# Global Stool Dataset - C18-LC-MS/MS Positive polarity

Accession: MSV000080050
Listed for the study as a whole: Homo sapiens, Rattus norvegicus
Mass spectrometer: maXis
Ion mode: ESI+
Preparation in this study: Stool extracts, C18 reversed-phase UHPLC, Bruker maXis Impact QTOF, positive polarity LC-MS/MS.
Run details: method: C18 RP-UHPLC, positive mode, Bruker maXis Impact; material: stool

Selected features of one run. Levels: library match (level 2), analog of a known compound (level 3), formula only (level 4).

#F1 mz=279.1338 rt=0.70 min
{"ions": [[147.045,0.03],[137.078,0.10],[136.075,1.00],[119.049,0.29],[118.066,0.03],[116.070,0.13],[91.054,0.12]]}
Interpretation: C14H18N2O4, [M+H]+: tyrosyl-proline or an isomer (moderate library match). NC(Cc1ccc(O)cc1)C(=O)N1CCCC1C(=O)O.
Assigned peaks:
- 147.045: C9H7O2+ (C5H12N2O2 lost)
- 136.075: C8H10NO+ (C6H9NO3 lost)
- 119.049: C8H7O+ (C6H12N2O3 lost)
- 118.066: C8H8N+ (C6H11NO4 lost)
- 116.070: C5H10NO2+ (C9H9NO2 lost)
- 91.054: C7H7+ (C7H12N2O4 lost)

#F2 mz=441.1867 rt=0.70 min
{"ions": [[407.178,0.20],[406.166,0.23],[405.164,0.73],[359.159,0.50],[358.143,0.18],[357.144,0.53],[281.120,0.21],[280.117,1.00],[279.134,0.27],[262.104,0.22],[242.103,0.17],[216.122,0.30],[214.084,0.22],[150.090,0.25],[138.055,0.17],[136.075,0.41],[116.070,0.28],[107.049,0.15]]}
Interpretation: Ion C20H29N2O9+, likely [M+H]+ of C20H28N2O9; structure open.
Assigned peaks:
- 405.164: C20H25N2O7+ (2 H2O lost)
- 359.159: C19H23N2O5+ (CH6O4 lost)
- 357.144: C19H21N2O5+ (CH8O4 lost)
- 280.117: C14H18NO5+ (C6H11NO4 lost)
- 279.134: C14H19N2O4+ (C6H10O5 lost)
- 242.103: C11H16NO5+ (C9H13NO4 lost)
- 216.122: C10H18NO4+
- 214.084: C10H14O5+•
- 150.090: C9H12NO+
- 138.055: C7H8NO2+
- 136.075: C8H10NO+
- 116.070: C5H10NO2+
- 107.049: C7H7O+
Possible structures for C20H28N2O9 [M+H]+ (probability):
- O=C(CNC(Cc1ccc(O)cc1)C(=O)N1CCCC1C(=O)O)C(O)C(O)C(O)CO (in silico), p=0.07
- O=C(O)C1CCCN1C(=O)C(Cc1ccc(O)cc1)NCC1(O)OC(CO)C(O)C1O (in silico), p=0.06
- not listed, p=0.87

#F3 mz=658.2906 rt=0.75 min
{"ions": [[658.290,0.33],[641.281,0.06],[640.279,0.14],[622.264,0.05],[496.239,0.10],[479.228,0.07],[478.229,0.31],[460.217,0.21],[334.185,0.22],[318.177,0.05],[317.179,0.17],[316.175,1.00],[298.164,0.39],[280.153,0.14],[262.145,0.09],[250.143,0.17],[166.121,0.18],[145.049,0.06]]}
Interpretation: Ion C27H48NO17+, likely [M+H]+ of C27H47NO17; structure open.
Assigned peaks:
- 658.290: C27H48NO17+ (precursor)
- 640.279: C27H46NO16+ (H2O lost)
- 496.239: C21H38NO12+ (C6H10O5 lost)
- 479.228: C25H35O9+ (C2H13NO8 lost)
- 478.229: C21H36NO11+ (C6H12O6 lost)
- 460.217: C21H34NO10+ (C6H14O7 lost)
- 334.185: C15H28NO7+
- 316.175: C15H26NO6+
- 298.164: C15H24NO5+
- 280.153: C15H22NO4+
- 250.143: C14H20NO3+
- 145.049: C6H9O4+

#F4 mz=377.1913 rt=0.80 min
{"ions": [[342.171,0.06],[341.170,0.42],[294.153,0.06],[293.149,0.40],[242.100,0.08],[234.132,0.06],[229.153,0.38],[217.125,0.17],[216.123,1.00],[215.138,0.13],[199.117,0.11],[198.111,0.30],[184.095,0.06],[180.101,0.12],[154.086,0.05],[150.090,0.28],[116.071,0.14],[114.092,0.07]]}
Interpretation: Ion C16H29N2O8+, likely [M+H]+ of C16H28N2O8; structure open. Class: Carboxylic acids and derivatives.
Assigned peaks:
- 341.170: C16H25N2O6+ (2 H2O lost)
- 293.149: C15H21N2O4+ (CH8O4 lost)
- 242.100: C11H16NO5+ (C5H13NO3 lost)
- 234.132: C10H20NO5+ (C6H9NO3 lost)
- 229.153: C11H21N2O3+ (C5H8O5 lost)
- 216.123: C10H18NO4+ (C6H11NO4 lost)
- 215.138: C10H19N2O3+ (C6H10O5 lost)
- 198.111: C10H16NO3+ (C6H13NO5 lost)
- 184.095: C9H14NO3+ (C7H15NO5 lost)
- 180.101: C10H14NO2+ (C6H15NO6 lost)
- 154.086: C8H12NO2+
- 150.090: C9H12NO+
- 116.071: C5H10NO2+
- 114.092: C6H12NO+
Possible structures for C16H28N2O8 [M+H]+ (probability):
- CC(C)C(NCC(=O)C(O)C(O)C(O)CO)C(=O)N1CCCC1C(=O)O (in silico), p=0.14
- not listed, p=0.86

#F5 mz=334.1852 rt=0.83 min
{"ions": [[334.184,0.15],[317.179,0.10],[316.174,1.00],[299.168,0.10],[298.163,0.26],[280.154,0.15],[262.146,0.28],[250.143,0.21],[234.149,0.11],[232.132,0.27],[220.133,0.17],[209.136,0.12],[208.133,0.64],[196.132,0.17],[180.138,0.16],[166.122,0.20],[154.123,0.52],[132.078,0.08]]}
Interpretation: The ion is C15H28NO7+.
Assigned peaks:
- 334.184: C15H28NO7+ (precursor)
- 316.174: C15H26NO6+ (H2O lost)
- 298.163: C15H24NO5+ (2 H2O lost)
- 280.154: C15H22NO4+ (3 H2O lost)
- 250.143: C14H20NO3+ (CH8O4 lost)
- 234.149: C14H20NO2+ (CH8O5 lost)
- 232.132: C14H18NO2+ (CH10O5 lost)
- 220.133: C13H18NO2+ (C2H10O5 lost)
- 208.133: C12H18NO2+ (C3H10O5 lost)
- 196.132: C11H18NO2+ (C4H10O5 lost)
- 180.138: C11H18NO+ (C4H10O6 lost)
- 166.122: C10H16NO+ (C5H12O6 lost)
- 154.123: C9H16NO+ (C6H12O6 lost)

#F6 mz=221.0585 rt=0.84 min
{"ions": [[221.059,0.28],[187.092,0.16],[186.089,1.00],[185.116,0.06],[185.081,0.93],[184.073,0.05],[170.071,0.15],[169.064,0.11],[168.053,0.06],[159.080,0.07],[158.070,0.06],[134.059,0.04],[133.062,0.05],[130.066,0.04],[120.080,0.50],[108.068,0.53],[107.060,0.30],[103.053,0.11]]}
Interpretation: Ion C10H10ClN4+, likely [M+H]+ of C10H9ClN4; structure open.
Assigned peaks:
- 221.059: C10H10ClN4+ (precursor)
- 186.089: C10H10N4+•
- 185.081: C10H9N4+ (HCl lost)
- 170.071: C10H8N3+ (H2ClN lost)
- 120.080: C8H10N+ (C2ClN3 lost)
- 108.068: C6H8N2+•
- 107.060: C6H7N2+ (C4H3ClN2 lost)
- 103.053: C8H7+ (C2H3ClN4 lost)
Possible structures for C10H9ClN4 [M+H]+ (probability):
- 4-N-(6-chloropyridazin-3-yl)benzene-1,4-diamine, Nc1ccc(Nc2ccc(Cl)nn2)cc1, p=0.28
- 4-N-(5-chloropyrimidin-2-yl)benzene-1,4-diamine, Nc1ccc(Nc2ncc(Cl)cn2)cc1, p=0.04
- Nc1ccc(Nc2nccc(Cl)n2)cc1 (in silico), p=0.03
- not listed, p=0.65

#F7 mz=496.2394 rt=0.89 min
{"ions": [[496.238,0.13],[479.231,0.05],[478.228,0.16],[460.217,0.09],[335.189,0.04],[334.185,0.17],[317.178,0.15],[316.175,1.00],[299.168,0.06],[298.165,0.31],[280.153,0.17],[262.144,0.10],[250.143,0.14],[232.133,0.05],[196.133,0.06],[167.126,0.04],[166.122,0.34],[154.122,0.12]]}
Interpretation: Ion C21H38NO12+, likely [M+H]+ of C21H37NO12; structure open. Class: Organooxygen compounds.
Assigned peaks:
- 496.238: C21H38NO12+ (precursor)
- 478.228: C21H36NO11+ (H2O lost)
- 460.217: C21H34NO10+ (2 H2O lost)
- 334.185: C15H28NO7+ (C6H10O5 lost)
- 316.175: C15H26NO6+ (C6H12O6 lost)
- 298.165: C15H24NO5+ (C6H14O7 lost)
- 262.144: C15H20NO3+
- 250.143: C14H20NO3+
- 232.133: C14H18NO2+
- 196.133: C11H18NO2+
- 166.122: C10H16NO+
- 154.122: C9H16NO+

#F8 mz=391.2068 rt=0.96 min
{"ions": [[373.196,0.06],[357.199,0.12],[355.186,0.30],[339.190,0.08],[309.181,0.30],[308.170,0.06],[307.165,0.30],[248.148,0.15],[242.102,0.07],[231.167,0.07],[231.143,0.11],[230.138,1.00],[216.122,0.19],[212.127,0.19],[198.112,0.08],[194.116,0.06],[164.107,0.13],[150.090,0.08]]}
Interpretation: Ion C17H31N2O8+, likely [M+H]+ of C17H30N2O8; structure open.
Assigned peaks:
- 373.196: C17H29N2O7+ (H2O lost)
- 355.186: C17H27N2O6+ (2 H2O lost)
- 309.181: C16H25N2O4+ (CH6O4 lost)
- 307.165: C16H23N2O4+ (CH8O4 lost)
- 248.148: C11H22NO5+ (C6H9NO3 lost)
- 242.102: C11H16NO5+ (C6H15NO3 lost)
- 230.138: C11H20NO4+ (C6H11NO4 lost)
- 216.122: C10H18NO4+ (C7H13NO4 lost)
- 212.127: C11H18NO3+ (C6H13NO5 lost)
- 198.112: C10H16NO3+ (C7H15NO5 lost)
- 194.116: C11H16NO2+ (C6H15NO6 lost)
- 164.107: C10H14NO+
- 150.090: C9H12NO+
Possible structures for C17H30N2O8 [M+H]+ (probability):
- CC(C)CC(NCC(=O)C(O)C(O)C(O)CO)C(=O)N1CCCC1C(=O)O (in silico), p=0.17
- CCC(C)C(NCC(=O)C(O)C(O)C(O)CO)C(=O)N1CCCC1C(=O)O (in silico), p=0.03
- not listed, p=0.80

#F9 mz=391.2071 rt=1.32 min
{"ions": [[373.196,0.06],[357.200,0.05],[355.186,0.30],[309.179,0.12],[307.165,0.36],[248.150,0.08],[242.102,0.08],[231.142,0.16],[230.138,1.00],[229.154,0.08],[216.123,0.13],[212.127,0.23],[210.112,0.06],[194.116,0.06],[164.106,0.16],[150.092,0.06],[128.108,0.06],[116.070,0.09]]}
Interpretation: Ion C17H31N2O8+, likely [M+H]+ of C17H30N2O8; structure open. Class: Carboxylic acids and derivatives.
Assigned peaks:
- 373.196: C17H29N2O7+ (H2O lost)
- 355.186: C17H27N2O6+ (2 H2O lost)
- 309.179: C16H25N2O4+ (CH6O4 lost)
- 307.165: C16H23N2O4+ (CH8O4 lost)
- 248.150: C11H22NO5+ (C6H9NO3 lost)
- 242.102: C11H16NO5+ (C6H15NO3 lost)
- 230.138: C11H20NO4+ (C6H11NO4 lost)
- 229.154: C11H21N2O3+ (C6H10O5 lost)
- 216.123: C10H18NO4+ (C7H13NO4 lost)
- 212.127: C11H18NO3+ (C6H13NO5 lost)
- 210.112: C11H16NO3+ (C6H15NO5 lost)
- 194.116: C11H16NO2+ (C6H15NO6 lost)
- 164.106: C10H14NO+
- 150.092: C9H12NO+
- 116.070: C5H10NO2+
Possible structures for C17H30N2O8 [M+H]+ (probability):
- CC(C)CC(NCC(=O)C(O)C(O)C(O)CO)C(=O)N1CCCC1C(=O)O (in silico), p=0.17
- CCC(C)C(NCC(=O)C(O)C(O)C(O)CO)C(=O)N1CCCC1C(=O)O (in silico), p=0.03
- not listed, p=0.80

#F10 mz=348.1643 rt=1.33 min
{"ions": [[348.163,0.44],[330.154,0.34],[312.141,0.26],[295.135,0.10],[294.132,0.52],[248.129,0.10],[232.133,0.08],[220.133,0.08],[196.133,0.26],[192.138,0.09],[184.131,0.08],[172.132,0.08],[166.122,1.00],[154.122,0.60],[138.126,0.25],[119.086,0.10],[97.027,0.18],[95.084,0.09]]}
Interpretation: The ion is C15H26NO8+.
Assigned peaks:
- 348.163: C15H26NO8+ (precursor)
- 330.154: C15H24NO7+ (H2O lost)
- 294.132: C15H20NO5+ (3 H2O lost)
- 248.129: C14H18NO3+ (CH8O5 lost)
- 232.133: C14H18NO2+ (CH8O6 lost)
- 220.133: C13H18NO2+ (C2H8O6 lost)
- 196.133: C11H18NO2+ (C4H8O6 lost)
- 192.138: C12H18NO+ (C3H8O7 lost)
- 172.132: C9H18NO2+ (C6H8O6 lost)
- 166.122: C10H16NO+ (C5H10O7 lost)
- 154.122: C9H16NO+ (C6H10O7 lost)
- 119.086: C9H11+
- 97.027: C5H5O2+

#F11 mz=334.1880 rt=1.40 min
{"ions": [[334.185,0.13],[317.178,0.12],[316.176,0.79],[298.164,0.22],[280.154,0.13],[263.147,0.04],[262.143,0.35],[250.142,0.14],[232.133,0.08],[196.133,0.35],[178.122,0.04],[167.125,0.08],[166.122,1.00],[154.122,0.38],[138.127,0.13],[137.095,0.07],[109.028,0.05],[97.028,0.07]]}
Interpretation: Ion C15H28NO7+, likely [M+H]+ of C15H27NO7; structure open.
Assigned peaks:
- 334.185: C15H28NO7+ (precursor)
- 316.176: C15H26NO6+ (H2O lost)
- 298.164: C15H24NO5+ (2 H2O lost)
- 280.154: C15H22NO4+ (3 H2O lost)
- 262.143: C15H20NO3+ (H8O4 lost)
- 250.142: C14H20NO3+ (CH8O4 lost)
- 232.133: C14H18NO2+ (CH10O5 lost)
- 196.133: C11H18NO2+ (C4H10O5 lost)
- 178.122: C11H16NO+ (C4H12O6 lost)
- 166.122: C10H16NO+ (C5H12O6 lost)
- 154.122: C9H16NO+ (C6H12O6 lost)
- 138.127: C9H16N+ (C6H12O7 lost)
- 137.095: C9H13O+ (C6H15NO6 lost)
- 109.028: C6H5O2+
- 97.028: C5H5O2+

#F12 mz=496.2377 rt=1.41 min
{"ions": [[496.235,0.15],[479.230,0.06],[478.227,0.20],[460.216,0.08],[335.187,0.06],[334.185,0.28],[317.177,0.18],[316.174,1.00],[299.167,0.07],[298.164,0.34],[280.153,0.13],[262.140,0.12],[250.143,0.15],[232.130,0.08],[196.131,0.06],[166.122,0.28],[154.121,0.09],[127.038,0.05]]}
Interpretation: Ion C21H38NO12+, likely [M+H]+ of C21H37NO12; structure open. Class: Organooxygen compounds.
Assigned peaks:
- 496.235: C21H38NO12+ (precursor)
- 478.227: C21H36NO11+ (H2O lost)
- 460.216: C21H34NO10+ (2 H2O lost)
- 334.185: C15H28NO7+ (C6H10O5 lost)
- 316.174: C15H26NO6+ (C6H12O6 lost)
- 298.164: C15H24NO5+ (C6H14O7 lost)
- 250.143: C14H20NO3+
- 166.122: C10H16NO+
- 154.121: C9H16NO+
- 127.038: C6H7O3+

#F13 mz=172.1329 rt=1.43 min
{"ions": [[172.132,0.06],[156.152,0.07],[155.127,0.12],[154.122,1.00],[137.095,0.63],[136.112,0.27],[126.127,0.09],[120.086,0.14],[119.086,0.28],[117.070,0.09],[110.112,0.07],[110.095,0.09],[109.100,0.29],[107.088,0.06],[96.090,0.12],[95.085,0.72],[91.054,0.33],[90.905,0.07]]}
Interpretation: Formula C9H17NO2, ion [M+H]+. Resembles gabapentin (C(=O)(O)CC1(CN)CCCCC1) but not peak for peak; possibly an isomer.
Assigned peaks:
- 172.132: C9H18NO2+ (precursor)
- 154.122: C9H16NO+ (H2O lost)
- 137.095: C9H13O+ (H2O + NH3 lost)
- 136.112: C9H14N+ (2 H2O lost)
- 126.127: C8H16N+ (CH2O2 lost)
- 119.086: C9H11+ (2 H2O + NH3 lost)
- 109.100: C8H13+ (CH5NO2 lost)
- 95.085: C7H11+ (C2H7NO2 lost)
- 91.054: C7H7+ (C2H11NO2 lost)

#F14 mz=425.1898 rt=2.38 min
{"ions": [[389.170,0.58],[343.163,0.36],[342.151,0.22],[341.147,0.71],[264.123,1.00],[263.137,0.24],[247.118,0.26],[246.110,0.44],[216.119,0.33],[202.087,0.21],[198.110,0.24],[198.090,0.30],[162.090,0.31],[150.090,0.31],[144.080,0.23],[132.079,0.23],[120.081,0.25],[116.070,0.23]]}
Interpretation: Ion C20H29N2O8+, likely [M+H]+ of C20H28N2O8; structure open. Class: Carboxylic acids and derivatives.
Assigned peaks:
- 389.170: C20H25N2O6+ (2 H2O lost)
- 343.163: C19H23N2O4+ (CH6O4 lost)
- 341.147: C19H21N2O4+ (CH8O4 lost)
- 264.123: C14H18NO4+ (C6H11NO4 lost)
- 247.118: C11H19O6+ (C9H10N2O2 lost)
- 198.090: C13H12NO+
- 162.090: C10H12NO+
- 150.090: C9H12NO+
- 144.080: C10H10N+
- 132.079: C9H10N+
- 120.081: C8H10N+
- 116.070: C5H10NO2+
Possible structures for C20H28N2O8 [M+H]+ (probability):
- O=C(CNC(Cc1ccccc1)C(=O)N1CCCC1C(=O)O)C(O)C(O)C(O)CO (in silico), p=0.09
- O=C(O)C1CCCN1C(=O)C(Cc1ccccc1)NCC1(O)OC(CO)C(O)C1O (in silico), p=0.06
- not listed, p=0.85

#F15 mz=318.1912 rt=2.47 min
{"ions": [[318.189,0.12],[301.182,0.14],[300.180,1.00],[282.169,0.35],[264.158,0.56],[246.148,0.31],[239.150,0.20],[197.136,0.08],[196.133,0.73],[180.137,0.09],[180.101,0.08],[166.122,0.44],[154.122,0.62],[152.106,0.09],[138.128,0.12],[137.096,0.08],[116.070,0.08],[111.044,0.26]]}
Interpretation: Ion C15H28NO6+, likely [M+H]+ of C15H27NO6; structure open.
Assigned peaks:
- 318.189: C15H28NO6+ (precursor)
- 300.180: C15H26NO5+ (H2O lost)
- 282.169: C15H24NO4+ (2 H2O lost)
- 264.158: C15H22NO3+ (3 H2O lost)
- 246.148: C15H20NO2+ (H8O4 lost)
- 239.150: C10H23O6+ (C5H5N lost)
- 196.133: C11H18NO2+ (C4H10O4 lost)
- 180.137: C11H18NO+ (C4H10O5 lost)
- 166.122: C10H16NO+ (C5H12O5 lost)
- 154.122: C9H16NO+ (C6H12O5 lost)
- 152.106: C9H14NO+ (C6H14O5 lost)
- 138.128: C9H16N+ (C6H12O6 lost)
- 137.096: C9H13O+ (C6H15NO5 lost)
- 116.070: C5H10NO2+
- 111.044: C6H7O2+

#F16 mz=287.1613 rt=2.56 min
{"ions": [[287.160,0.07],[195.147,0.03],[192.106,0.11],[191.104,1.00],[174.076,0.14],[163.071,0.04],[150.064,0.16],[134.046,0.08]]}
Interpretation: Putatively abacavir (C14H18N6O, [M+H]+): C(O)C1C=CC(n2cnc3c(NC4CC4)nc(N)nc32)C1. Class: Nucleosides, nucleotides, and analogues / Nucleoside and nucleotide analogues.
Assigned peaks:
- 287.160: C14H19N6O+ (precursor)
- 191.104: C8H11N6+ (piece *n1cnc2c(NC3CC3)nc(N)nc21)
- 174.076: C8H8N5+ (C6H11NO lost)
- 163.071: C6H7N6+ (C8H12O lost)
- 134.046: C5H4N5+ (C9H15NO lost)

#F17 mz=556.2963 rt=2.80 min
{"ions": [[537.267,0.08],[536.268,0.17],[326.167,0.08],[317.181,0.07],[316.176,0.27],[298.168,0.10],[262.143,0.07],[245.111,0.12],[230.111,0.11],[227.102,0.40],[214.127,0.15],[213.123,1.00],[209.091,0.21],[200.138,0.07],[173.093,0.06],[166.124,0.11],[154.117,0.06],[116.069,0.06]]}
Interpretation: Unassigned.

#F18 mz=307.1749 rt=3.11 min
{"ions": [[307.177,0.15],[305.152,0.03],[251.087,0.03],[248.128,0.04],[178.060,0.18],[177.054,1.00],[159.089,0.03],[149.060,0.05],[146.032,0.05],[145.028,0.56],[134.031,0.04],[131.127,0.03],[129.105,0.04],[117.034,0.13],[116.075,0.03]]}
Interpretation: Level 3: C15H22N4O3 | [M+H]+ | Feruloyl agmatine or isomer | C(CCCNC(=O)C=Cc1ccc(O)c(OC)c1)N=C(N)N.
Assigned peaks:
- 307.177: C15H23N4O3+ (precursor)
- 248.128: C14H18NO3+ (CH5N3 lost)
- 177.054: C10H9O3+ (C5H14N4 lost)
- 149.060: C9H9O2+ (C6H14N4O lost)
- 145.028: C9H5O2+ (C6H18N4O lost)
- 117.034: C8H5O+ (C7H18N4O2 lost)

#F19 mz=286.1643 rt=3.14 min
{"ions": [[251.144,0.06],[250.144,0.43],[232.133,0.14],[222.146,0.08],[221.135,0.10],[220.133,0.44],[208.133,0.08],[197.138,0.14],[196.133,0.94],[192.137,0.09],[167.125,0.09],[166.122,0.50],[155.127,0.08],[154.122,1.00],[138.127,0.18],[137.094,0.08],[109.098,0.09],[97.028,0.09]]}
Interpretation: Ion C14H24NO5+, likely [M+H]+ of C14H23NO5; structure open.
Assigned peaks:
- 250.144: C14H20NO3+ (2 H2O lost)
- 232.133: C14H18NO2+ (3 H2O lost)
- 220.133: C13H18NO2+ (CH6O3 lost)
- 208.133: C12H18NO2+ (C2H6O3 lost)
- 196.133: C11H18NO2+ (C3H6O3 lost)
- 192.137: C12H18NO+ (C2H6O4 lost)
- 166.122: C10H16NO+ (C4H8O4 lost)
- 154.122: C9H16NO+ (C5H8O4 lost)
- 138.127: C9H16N+ (C5H8O5 lost)
- 97.028: C5H5O2+ (C9H19NO3 lost)
Possible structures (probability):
- O=C1CC2(CCCCC2)CN1C1OC(CO)C(O)C1O as [M+H]+ (in silico), p=0.12
- CC(C)CC1CC(=O)N(CC2(O)OCC(O)C(O)C2O)C1 as [M+H-H2O]+, p=0.03
- not listed, p=0.85

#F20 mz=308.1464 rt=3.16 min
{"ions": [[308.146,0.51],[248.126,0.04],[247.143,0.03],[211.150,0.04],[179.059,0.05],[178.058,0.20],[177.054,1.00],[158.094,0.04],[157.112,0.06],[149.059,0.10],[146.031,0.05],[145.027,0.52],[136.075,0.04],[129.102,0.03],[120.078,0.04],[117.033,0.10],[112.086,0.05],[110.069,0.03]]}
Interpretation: Ion C14H23NNaO5+, likely [M+Na]+ of C14H23NO5; structure open. This ion alone may not settle the call.
Assigned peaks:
- 308.146: C14H23NNaO5+ (precursor)
- 149.059: C9H9O2+ (C5H14NNaO3 lost)
- 145.027: C9H5O2+ (C5H18NNaO3 lost)
- 120.078: C6H11NNa+ (C8H12O5 lost)
- 117.033: C8H5O+ (C6H18NNaO4 lost)

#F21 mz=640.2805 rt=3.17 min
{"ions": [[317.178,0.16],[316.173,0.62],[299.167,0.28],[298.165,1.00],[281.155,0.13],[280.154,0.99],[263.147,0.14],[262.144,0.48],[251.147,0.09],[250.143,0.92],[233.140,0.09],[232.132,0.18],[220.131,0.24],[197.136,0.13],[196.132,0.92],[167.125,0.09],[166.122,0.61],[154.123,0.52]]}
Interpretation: Ion C27H46NO16+, likely [M+H]+ of C27H45NO16; structure open.
Assigned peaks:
- 316.173: C15H26NO6+
- 298.165: C15H24NO5+
- 280.154: C15H22NO4+
- 262.144: C15H20NO3+
- 250.143: C14H20NO3+
- 232.132: C14H18NO2+
- 220.131: C13H18NO2+
- 196.132: C11H18NO2+
- 166.122: C10H16NO+
- 154.123: C9H16NO+

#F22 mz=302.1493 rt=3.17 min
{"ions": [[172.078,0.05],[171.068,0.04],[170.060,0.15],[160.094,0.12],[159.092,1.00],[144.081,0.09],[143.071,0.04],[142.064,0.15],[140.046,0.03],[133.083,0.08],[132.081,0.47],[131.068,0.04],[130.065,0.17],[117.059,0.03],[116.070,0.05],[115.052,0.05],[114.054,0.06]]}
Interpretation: The ion is C16H20N3O3+. Class: Carboxylic acids and derivatives.
Assigned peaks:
- 170.060: C11H8NO+ (C5H12N2O2 lost)
- 159.092: C10H11N2+ (C6H9NO3 lost)
- 144.081: C10H10N+ (C6H10N2O3 lost)
- 142.064: C10H8N+ (C6H12N2O3 lost)
- 132.081: C9H10N+ (C7H10N2O3 lost)
- 130.065: C9H8N+ (C7H12N2O3 lost)
- 116.070: C5H10NO2+ (C11H10N2O lost)
- 114.054: C5H8NO2+ (C11H12N2O lost)

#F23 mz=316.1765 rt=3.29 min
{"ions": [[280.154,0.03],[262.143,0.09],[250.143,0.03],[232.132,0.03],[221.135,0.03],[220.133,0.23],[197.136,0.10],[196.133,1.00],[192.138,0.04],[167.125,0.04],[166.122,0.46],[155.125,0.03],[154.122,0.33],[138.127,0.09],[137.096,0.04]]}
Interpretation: The ion is C15H26NO6+. May be an in-source fragment.
Assigned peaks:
- 262.143: C15H20NO3+ (3 H2O lost)
- 220.133: C13H18NO2+ (C2H8O4 lost)
- 196.133: C11H18NO2+ (C4H8O4 lost)
- 166.122: C10H16NO+ (C5H10O5 lost)
- 154.122: C9H16NO+ (C6H10O5 lost)
- 138.127: C9H16N+ (C6H10O6 lost)
- 137.096: C9H13O+ (C6H13NO5 lost)

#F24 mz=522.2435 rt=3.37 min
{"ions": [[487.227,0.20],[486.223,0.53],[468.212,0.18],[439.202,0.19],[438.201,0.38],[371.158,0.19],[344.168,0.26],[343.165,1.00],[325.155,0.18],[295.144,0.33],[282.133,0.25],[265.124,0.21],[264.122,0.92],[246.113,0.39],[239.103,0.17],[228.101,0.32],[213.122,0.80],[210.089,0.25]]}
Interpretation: Ion C25H36N3O9+, likely [M+H]+ of C25H35N3O9; structure open.
Assigned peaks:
- 486.223: C25H32N3O7+ (2 H2O lost)
- 468.212: C25H30N3O6+ (3 H2O lost)
- 438.201: C24H28N3O5+ (CH8O4 lost)
- 371.158: C20H23N2O5+ (C5H13NO4 lost)
- 343.165: C19H23N2O4+ (C6H13NO5 lost)
- 325.155: C19H21N2O3+ (C6H15NO6 lost)
- 295.144: C18H19N2O2+
- 282.133: C14H20NO5+
- 264.122: C14H18NO4+
- 246.113: C14H16NO3+
- 239.103: C11H15N2O4+
- 228.101: C14H14NO2+
- 213.122: C10H17N2O3+
Possible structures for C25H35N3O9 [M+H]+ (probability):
- O=C(CNC(Cc1ccccc1)C(=O)N1CCCC1C(=O)N1CCCC1C(=O)O)C(O)C(O)C(O)CO (in silico), p=0.14
- O=C(O)C1CCCN1C(=O)C1CCCN1C(=O)C(Cc1ccccc1)NCC1(O)OC(CO)C(O)C1O (in silico), p=0.04
- not listed, p=0.82

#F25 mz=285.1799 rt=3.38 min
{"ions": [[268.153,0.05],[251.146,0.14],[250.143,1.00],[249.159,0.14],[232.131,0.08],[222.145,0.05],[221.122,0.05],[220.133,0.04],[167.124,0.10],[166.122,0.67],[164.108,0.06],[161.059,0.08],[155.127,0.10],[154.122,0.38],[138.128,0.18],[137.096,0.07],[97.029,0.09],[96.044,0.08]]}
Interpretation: The ion is C14H25N2O4+.
Assigned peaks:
- 268.153: C14H22NO4+ (NH3 lost)
- 250.143: C14H20NO3+ (H2O + NH3 lost)
- 249.159: C14H21N2O2+ (2 H2O lost)
- 220.133: C13H18NO2+ (CH7NO2 lost)
- 166.122: C10H16NO+ (C4H9NO3 lost)
- 154.122: C9H16NO+ (C5H9NO3 lost)
- 138.128: C9H16N+ (C5H9NO4 lost)
- 137.096: C9H13O+ (C5H12N2O3 lost)
- 96.044: C5H6NO+ (C9H19NO3 lost)

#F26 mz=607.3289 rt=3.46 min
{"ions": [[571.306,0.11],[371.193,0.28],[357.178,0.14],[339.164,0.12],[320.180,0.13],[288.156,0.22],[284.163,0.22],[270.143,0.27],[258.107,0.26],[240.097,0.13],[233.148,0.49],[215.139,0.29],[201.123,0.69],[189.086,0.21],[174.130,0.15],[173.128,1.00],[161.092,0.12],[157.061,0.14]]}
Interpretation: Ion C25H47N6O11+, likely [M+H]+ of C25H46N6O11; structure open. Class: Carboxylic acids and derivatives.
Assigned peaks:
- 571.306: C25H43N6O9+ (2 H2O lost)
- 357.178: C17H27NO7+•
- 320.180: C13H26N3O6+
- 288.156: C12H22N3O5+
- 258.107: C10H16N3O5+
- 240.097: C10H14N3O4+
- 233.148: C10H21N2O4+
- 215.139: C10H19N2O3+
- 201.123: C9H17N2O3+
- 189.086: C7H13N2O4+
- 173.128: C8H17N2O2+
- 161.092: C6H13N2O3+
- 157.061: C6H9N2O3+

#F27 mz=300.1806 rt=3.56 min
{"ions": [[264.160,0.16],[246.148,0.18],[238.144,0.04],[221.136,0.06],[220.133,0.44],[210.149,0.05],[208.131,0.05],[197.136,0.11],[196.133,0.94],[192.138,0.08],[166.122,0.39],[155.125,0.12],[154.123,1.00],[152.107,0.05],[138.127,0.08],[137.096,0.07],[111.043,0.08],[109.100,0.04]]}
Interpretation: The ion is C15H26NO5+.
Assigned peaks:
- 264.160: C15H22NO3+ (2 H2O lost)
- 246.148: C15H20NO2+ (3 H2O lost)
- 238.144: C13H20NO3+ (C2H6O2 lost)
- 220.133: C13H18NO2+ (C2H8O3 lost)
- 210.149: C12H20NO2+ (C3H6O3 lost)
- 196.133: C11H18NO2+ (C4H8O3 lost)
- 192.138: C12H18NO+ (C3H8O4 lost)
- 166.122: C10H16NO+ (C5H10O4 lost)
- 154.123: C9H16NO+ (C6H10O4 lost)
- 152.107: C9H14NO+ (C6H12O4 lost)
- 138.127: C9H16N+ (C6H10O5 lost)
- 137.096: C9H13O+ (C6H13NO4 lost)
- 111.043: C6H7O2+ (C9H19NO3 lost)
- 109.100: C8H13+ (C7H13NO5 lost)

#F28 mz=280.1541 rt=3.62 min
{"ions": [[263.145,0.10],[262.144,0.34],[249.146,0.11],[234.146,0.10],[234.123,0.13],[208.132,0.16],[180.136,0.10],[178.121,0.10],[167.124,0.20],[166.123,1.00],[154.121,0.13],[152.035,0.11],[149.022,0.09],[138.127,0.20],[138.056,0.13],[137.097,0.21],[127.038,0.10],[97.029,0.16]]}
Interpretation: The ion is C15H22NO4+.
Assigned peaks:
- 262.144: C15H20NO3+ (H2O lost)
- 208.132: C12H18NO2+ (C3H4O2 lost)
- 166.123: C10H16NO+ (C5H6O3 lost)
- 152.035: C7H6NO3+ (C8H16O lost)
- 138.127: C9H16N+ (C6H6O4 lost)
- 127.038: C6H7O3+ (C9H15NO lost)
- 97.029: C5H5O2+ (C10H17NO2 lost)

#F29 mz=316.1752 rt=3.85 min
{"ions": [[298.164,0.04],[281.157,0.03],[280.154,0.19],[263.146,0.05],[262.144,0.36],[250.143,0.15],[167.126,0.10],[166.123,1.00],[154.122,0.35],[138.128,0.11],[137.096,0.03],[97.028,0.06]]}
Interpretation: Ion C15H26NO6+, likely [M+H]+ of C15H25NO6; structure open.
Assigned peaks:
- 298.164: C15H24NO5+ (H2O lost)
- 280.154: C15H22NO4+ (2 H2O lost)
- 262.144: C15H20NO3+ (3 H2O lost)
- 250.143: C14H20NO3+ (CH6O3 lost)
- 166.123: C10H16NO+ (C5H10O5 lost)
- 154.122: C9H16NO+ (C6H10O5 lost)
- 138.128: C9H16N+ (C6H10O6 lost)
- 97.028: C5H5O2+
Possible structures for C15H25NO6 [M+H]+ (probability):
- O=C(CN1CC2(CCCCC2)CC1=O)C(O)C(O)C(O)CO (in silico), p=0.15
- not listed, p=0.85
